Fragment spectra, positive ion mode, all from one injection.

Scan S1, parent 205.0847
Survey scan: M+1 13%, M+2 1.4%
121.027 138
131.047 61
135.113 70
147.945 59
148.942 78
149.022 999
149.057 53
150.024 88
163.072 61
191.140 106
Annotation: Fragment formulas: 149.022 C8H5O3+, 121.027 C7H5O2+. Ion formula C12H13O3+; adduct and structure open. It comes off at 7.2 min. Collision energy 14.

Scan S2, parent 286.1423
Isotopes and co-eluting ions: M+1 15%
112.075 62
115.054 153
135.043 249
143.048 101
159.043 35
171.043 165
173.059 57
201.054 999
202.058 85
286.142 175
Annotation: Putatively Piperine (C17H19NO3, [M+H]+): O=C(C=CC=Cc1ccc2c(c1)OCO2)N1CCCCC1. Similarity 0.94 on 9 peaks. It comes off at 7.3 min. Collision energy 20.

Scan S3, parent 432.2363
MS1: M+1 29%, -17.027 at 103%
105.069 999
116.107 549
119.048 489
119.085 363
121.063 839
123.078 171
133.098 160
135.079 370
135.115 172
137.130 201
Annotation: Ion formula C24H34NO6+; adduct and structure open. This ion alone may not settle the call. It comes off at 7.3 min. Collision energy 32.

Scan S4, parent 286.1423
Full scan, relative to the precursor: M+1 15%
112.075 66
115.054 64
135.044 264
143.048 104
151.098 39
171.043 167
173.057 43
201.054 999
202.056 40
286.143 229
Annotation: [M+H]+ of Piperine (C17H19NO3); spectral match. C1CCCCN1C(=O)C=CC=Cc1ccc2c(c1)OCO2 No standard was run, so an isomer is possible. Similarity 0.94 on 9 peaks. It comes off at 7.4 min. Collision energy 20.

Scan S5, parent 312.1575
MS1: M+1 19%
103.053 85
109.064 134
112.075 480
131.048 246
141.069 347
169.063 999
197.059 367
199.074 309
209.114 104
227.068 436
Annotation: Main product ions: 169.063 C12H9O+, 112.075 C6H10NO+. Ion formula C19H22NO3+; adduct and structure open. It comes off at 7.5 min. Collision energy 23.

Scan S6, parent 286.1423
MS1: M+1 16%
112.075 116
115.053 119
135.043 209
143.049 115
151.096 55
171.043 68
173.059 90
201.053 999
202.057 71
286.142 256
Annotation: Main product ions: 201.053 C12H9O3+, 135.043 C8H7O2+. C17H19NO3, seen as [M+H]+. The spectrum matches Piperine, O=C(C=CC=Cc1ccc2c(c1)OCO2)N1CCCCC1 (MSI level 2). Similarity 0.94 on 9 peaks. It comes off at 7.5 min. Collision energy 20.

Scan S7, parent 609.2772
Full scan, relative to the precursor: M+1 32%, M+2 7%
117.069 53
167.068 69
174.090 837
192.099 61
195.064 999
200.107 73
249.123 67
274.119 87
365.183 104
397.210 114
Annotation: [M+H]+ of C33H40N2O9. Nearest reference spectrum Reserpine, COC(=O)C1C2CC3c4[nH]c5cc(OC)ccc5c4CCN3CC2CC(OC(=O)c2cc(OC)c(OC)c(OC)c2)C1OC; the fit is partial, so an isomer is as likely. It comes off at 7.5 min. Collision energy 46.

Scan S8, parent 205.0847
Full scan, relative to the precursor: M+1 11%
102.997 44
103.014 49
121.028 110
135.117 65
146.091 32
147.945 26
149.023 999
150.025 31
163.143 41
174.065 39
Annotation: Assigned ions: 149.023 C8H5O3+, 121.028 C7H5O2+. Ion formula C12H13O3+; adduct and structure open. It comes off at 7.6 min. Collision energy 14.

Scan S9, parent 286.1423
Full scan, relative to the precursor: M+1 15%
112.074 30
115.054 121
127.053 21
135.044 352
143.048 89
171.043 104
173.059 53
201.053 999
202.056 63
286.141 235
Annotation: The precursor loses C5H11N (piperidine) to 201.053. Piperine, C17H19NO3, [M+H]+, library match (level 2). SMILES C1CCCN(C(=O)C=CC=Cc2ccc3c(c2)OCO3)C1. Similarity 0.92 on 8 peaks. It comes off at 7.7 min. Collision energy 20.

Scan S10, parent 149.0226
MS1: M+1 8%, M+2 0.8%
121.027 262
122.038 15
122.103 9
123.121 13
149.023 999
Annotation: Ion formula C8H5O3+; adduct and structure open. Possibly formed in the source. It comes off at 7.7 min. Collision energy 9.

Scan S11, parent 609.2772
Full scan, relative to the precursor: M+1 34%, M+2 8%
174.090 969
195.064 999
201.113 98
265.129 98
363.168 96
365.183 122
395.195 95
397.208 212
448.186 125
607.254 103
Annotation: Fragments: 365.183 C22H25N2O3+, 195.064 C10H11O4+, 174.090 C11H12NO+. Formula C33H40N2O9, ion [M+H]+. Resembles Reserpine (COC(=O)C1C2CC3c4[nH]c5cc(OC)ccc5c4CCN3CC2CC(OC(=O)c2cc(OC)c(OC)c(OC)c2)C1OC) but not peak for peak; possibly an isomer. It comes off at 7.7 min. Collision energy 46.

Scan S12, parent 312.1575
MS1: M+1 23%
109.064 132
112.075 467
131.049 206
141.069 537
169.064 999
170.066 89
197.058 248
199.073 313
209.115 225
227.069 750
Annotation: Ion C19H22NO3+, likely [M+H]+ of C19H21NO3; structure open. Likely class: Benzodioxoles. It comes off at 7.7 min. Collision energy 23.
Ranked candidates for C19H21NO3 [M+H]+: Piperettine, O=C(C=CC=CC=Cc1ccc2c(c1)OCO2)N1CCCCC1 0.59 | none of these 0.41

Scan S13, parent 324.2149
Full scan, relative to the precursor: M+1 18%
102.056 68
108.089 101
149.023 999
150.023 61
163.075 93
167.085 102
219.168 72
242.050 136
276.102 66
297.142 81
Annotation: Ion formula C18H30NO4+; adduct and structure open. It comes off at 7.8 min. Collision energy 23.

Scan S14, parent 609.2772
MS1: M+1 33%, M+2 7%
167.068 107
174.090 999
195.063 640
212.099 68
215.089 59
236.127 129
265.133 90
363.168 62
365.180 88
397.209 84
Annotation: Fragment formulas: 397.209 C23H29N2O4+, 265.133 C17H17N2O+, 236.127 C13H18NO3+, 195.063 C10H11O4+, 174.090 C11H12NO+, 167.068 C9H11O3+. Formula C33H40N2O9, ion [M+H]+. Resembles Reserpine (COC(=O)C1C2CC3c4[nH]c5cc(OC)ccc5c4CCN3CC2CC(OC(=O)c2cc(OC)c(OC)c(OC)c2)C1OC) but not peak for peak; possibly an isomer. It comes off at 7.8 min. Collision energy 46.

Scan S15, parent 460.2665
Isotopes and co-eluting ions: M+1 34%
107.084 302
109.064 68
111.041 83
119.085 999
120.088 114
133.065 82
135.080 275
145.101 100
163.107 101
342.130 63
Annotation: Ion formula C26H38NO6+; adduct and structure open. It comes off at 7.9 min. Collision energy 34.

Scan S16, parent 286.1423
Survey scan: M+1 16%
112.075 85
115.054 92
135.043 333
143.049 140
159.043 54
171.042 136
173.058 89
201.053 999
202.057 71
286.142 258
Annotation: [M+H]+, C17H19NO3, O=C(C=CC=Cc1ccc2c(c1)OCO2)N1CCCCC1, Piperine [level 2] Regioisomers cannot be ruled out by MS2. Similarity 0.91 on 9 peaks. It comes off at 8.0 min. Collision energy 20.

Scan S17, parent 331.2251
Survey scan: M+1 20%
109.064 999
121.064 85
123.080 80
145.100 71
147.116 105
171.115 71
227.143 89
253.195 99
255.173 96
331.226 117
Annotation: Fragments: 255.173 C18H23O+, 147.116 C11H15+, 109.064 C7H9O+. Ion formula C21H31O3+; adduct and structure open. Likely class: Steroids and steroid derivatives. It comes off at 8.0 min. Collision energy 24.

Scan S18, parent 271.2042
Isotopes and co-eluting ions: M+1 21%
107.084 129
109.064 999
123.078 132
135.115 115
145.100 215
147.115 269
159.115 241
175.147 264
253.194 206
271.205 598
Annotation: Ion formula C19H27O+; adduct and structure open. It comes off at 8.0 min. Collision energy 19.
Ranked candidates for C19H26O [M+H]+: Androstadienoned, CC12C=CCC1C1CCC3=CC(=O)CCC3(C)C1CC2 0.08 | CC12CCC(=O)C=C1CCC1C2CCC23CC2CCC13 0.05 | CC1CC=C2C1CCC1C2CCC2=CC(=O)CCC21C 0.05 | none of these 0.82

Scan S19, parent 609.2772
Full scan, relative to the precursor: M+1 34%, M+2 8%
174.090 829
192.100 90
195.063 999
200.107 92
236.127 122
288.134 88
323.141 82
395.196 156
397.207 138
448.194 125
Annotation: Level 3: C33H40N2O9 | [M+H]+ | Reserpine or isomer | COC(=O)C1C2CC3c4[nH]c5cc(OC)ccc5c4CCN3CC2CC(OC(=O)c2cc(OC)c(OC)c(OC)c2)C1OC. It comes off at 8.0 min. Collision energy 46.

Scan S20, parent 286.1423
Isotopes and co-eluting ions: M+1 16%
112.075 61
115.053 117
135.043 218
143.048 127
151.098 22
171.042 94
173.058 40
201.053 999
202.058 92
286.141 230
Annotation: Neutral losses: C5H11N (piperidine) to 201.053. [M+H]+ of Piperine (C17H19NO3); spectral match. c1cc2c(cc1C=CC=CC(=O)N1CCCCC1)OCO2. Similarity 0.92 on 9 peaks. It comes off at 8.1 min. Collision energy 20.

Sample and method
Source: Homo sapiens
MS platform: Agilent 6550 QTOF
Sample metadata: method: RPLC positive mode; material: follicular fluid; clinical group: unexplained infertility; sample source: Follicular fluid; fertility status: UI
Study: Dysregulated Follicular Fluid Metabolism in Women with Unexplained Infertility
